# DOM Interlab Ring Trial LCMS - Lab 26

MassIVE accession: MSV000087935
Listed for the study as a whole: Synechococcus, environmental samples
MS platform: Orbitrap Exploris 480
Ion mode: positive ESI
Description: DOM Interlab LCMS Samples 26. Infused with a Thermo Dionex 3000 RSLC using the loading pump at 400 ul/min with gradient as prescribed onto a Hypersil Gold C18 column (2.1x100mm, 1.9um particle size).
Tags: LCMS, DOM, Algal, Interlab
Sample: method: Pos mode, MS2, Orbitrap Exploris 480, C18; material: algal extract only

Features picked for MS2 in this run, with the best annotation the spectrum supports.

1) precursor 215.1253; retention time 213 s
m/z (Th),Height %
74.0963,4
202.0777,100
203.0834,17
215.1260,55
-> No confident match or formula.

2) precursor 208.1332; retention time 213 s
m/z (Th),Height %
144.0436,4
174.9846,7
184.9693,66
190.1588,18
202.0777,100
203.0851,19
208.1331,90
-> Not annotated.

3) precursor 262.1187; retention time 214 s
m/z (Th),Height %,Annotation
69.0699,2,C5H9+
86.0965,3,C5H12N+
149.0347,2,C7H5N2O2+
173.1074,2,C11H13N2+
199.0867,1,C12H11N2O+
202.0612,4,C10H8N3O2+
202.0777,3,
216.1131,2,C12H14N3O+
217.0972,19,C12H13N2O2+
220.0717,14,C10H10N3O3+
234.1237,12,C12H16N3O2+
262.1187,100,precursor
-> C13H15N3O3, seen as [M+H]+. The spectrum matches Imazapyr, CC(C)C1(C)N=C(c2ncccc2C(=O)O)NC1=O (MSI level 2).

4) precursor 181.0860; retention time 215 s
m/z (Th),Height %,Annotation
43.0178,4,C2H3O+
71.0491,2,C4H7O+
83.0493,2,C5H7O+
91.0542,2,C7H7+
93.0699,7,C7H9+
95.0492,13,C6H7O+
97.0648,1,C6H9O+
99.0441,20,C5H7O2+
105.0698,2,C8H9+
107.0854,5,C8H11+
109.0646,1,C7H9O+
111.0805,5,C7H11O+
111.9682,5,
113.9639,1,
117.0698,3,C9H9+
121.0648,8,C8H9O+
121.1010,3,
123.0805,3,C8H11O+
129.9789,3,
135.0805,28,C9H11O+
135.1170,2,
137.0359,2,
139.0755,4,C8H11O2+
139.9631,2,
145.0648,1,C10H9O+
147.0407,2,
149.0415,8,
153.0912,9,C9H13O2+
157.9739,4,
158.0467,14,
163.0755,31,C10H11O2+
163.1122,3,
181.0860,100,precursor
-> Composition C10H13O3+; not identified further. Estimated probability 1.00.

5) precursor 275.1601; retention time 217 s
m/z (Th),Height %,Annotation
84.0444,21,C4H6NO+
86.0964,92,C5H12N+
130.0499,11,C5H8NO3+
146.1176,100,C7H16NO2+
184.1333,4,C10H18NO2+
198.1125,5,C10H16NO3+
212.1281,10,C11H18NO3+
258.1335,16,C12H20NO5+
275.1601,29,precursor
-> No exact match. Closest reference: gamma-Glutamylleucine, CC(C)CC(NC(=O)CCC(N)C(=O)O)C(=O)O ([M+H]+ 261.1445), shifted by +14.0157 (+CH2). That gives C12H22N2O5 ([M+H]+). Likely change: one more CH2 (methylated form or homolog).

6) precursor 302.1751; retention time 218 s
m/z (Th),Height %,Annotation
202.0777,100,
203.0840,21,
246.1124,9,C14H16NO3+
284.1651,4,C18H22NO2+
302.1749,66,precursor
-> Best formula C18H23NO3 as [M+H]+; not identified further.

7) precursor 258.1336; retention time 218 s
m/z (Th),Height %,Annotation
69.0699,11,C5H9+
97.0648,4,C6H9O+
142.0499,15,C6H8NO3+
169.0860,19,C9H13O3+
198.1125,59,C10H16NO3+
202.0777,27,
203.0844,4,
258.1335,100,precursor
-> Composition C12H20NO5+; not identified further. Estimated probability 0.99.

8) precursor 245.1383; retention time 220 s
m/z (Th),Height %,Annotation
55.0542,6,C4H7+
57.0335,7,C3H5O+
67.0542,5,C5H7+
70.0652,4,
79.0542,3,C6H7+
83.0856,14,C6H11+
97.1012,44,C7H13+
107.0855,13,C8H11+
125.0961,65,C8H13O+
135.0808,5,C9H11O+
143.1068,5,
153.0912,4,C9H13O2+
171.1015,11,C9H15O3+
189.1122,72,C9H17O4+
202.0777,33,
203.0840,6,
227.0949,4,
227.1279,14,
245.1385,100,precursor
-> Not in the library, but it fragments like Diethyl 2-methyl-3-oxosuccinate (CCOC(=O)C(=O)C(C)C(=O)OCC) offset by +42.0470 = +C3H6. Formula C12H20O5, [M+H]+. The scaffold is a hypothesis.

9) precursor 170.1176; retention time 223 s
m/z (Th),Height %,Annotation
55.0542,10,C4H7+
57.0699,4,C4H9+
67.0542,9,C5H7+
69.0335,3,C4H5O+
79.0542,12,C6H7+
81.0699,5,C6H9+
83.0855,31,C6H11+
86.0601,7,C4H8NO+
93.0699,10,C7H9+
97.1012,48,C7H13+
100.0756,3,C5H10NO+
100.1121,6,C6H14N+
107.0855,43,C8H11+
109.1012,7,C8H13+
124.1121,23,C8H14N+
125.0961,55,C8H13O+
135.0805,31,C9H11O+
142.1227,35,C8H16NO+
152.1071,8,C9H14NO+
153.0910,21,C9H13O2+
170.1176,100,precursor
-> Composition C9H16NO2+; not identified further. Estimated probability 1.00.

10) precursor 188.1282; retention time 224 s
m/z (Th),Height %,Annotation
83.0855,5,C6H11+
97.1012,9,C7H13+
107.0855,10,C8H11+
124.1121,4,C8H14N+
125.0961,17,C8H13O+
135.0805,11,C9H11O+
142.1226,15,C8H16NO+
152.1070,6,C9H14NO+
153.0910,13,C9H13O2+
170.1176,100,C9H16NO2+
-> Ion C9H18NO3+, likely [M+H]+ of C9H17NO3; structure open. Estimated probability 0.98.
Ranked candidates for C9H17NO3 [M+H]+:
  9-amino-9-oxononanoic acid, NC(=O)CCCCCCCC(=O)O: 52%
  8-amino-7-oxononanoic acid, CC(N)C(=O)CCCCCC(=O)O: 7%
  8-amino-2-methyl-8-oxooctanoic acid, CC(CCCCCC(N)=O)C(=O)O: 5%
  not listed: 36%

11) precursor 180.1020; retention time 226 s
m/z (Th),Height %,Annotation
120.0810,2,C8H10N+
152.1070,55,C9H14NO+
174.9850,3,
180.1020,100,precursor
-> fusaric acid, CCCCc1ccc(C(=O)O)nc1; C10H13NO2, [M+H]+. No standard was run. Class: Pyridines and derivatives. Estimated probability 0.96.
Ranked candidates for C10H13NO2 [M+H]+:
  fusaric acid, CCCCc1ccc(C(=O)O)nc1: 96%
  not listed: 4%

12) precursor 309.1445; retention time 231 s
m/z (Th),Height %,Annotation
84.0444,14,C4H6NO+
120.0808,97,C8H10N+
121.0648,5,C8H9O+
130.0499,7,C5H8NO3+
163.0755,8,C10H11O2+
180.1020,100,C10H14NO2+
186.0914,7,C12H12NO+
246.1125,5,C14H16NO3+
292.1180,10,C15H18NO5+
309.1451,15,precursor
-> Ion C15H21N2O5+, likely [M+H]+ of C15H20N2O5; structure open. Estimated probability 1.00.
Ranked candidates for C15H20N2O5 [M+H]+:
  COC(=O)C(Cc1ccccc1)NC(=O)CCC(N)C(=O)O (in silico): 23%
  not listed: 77%
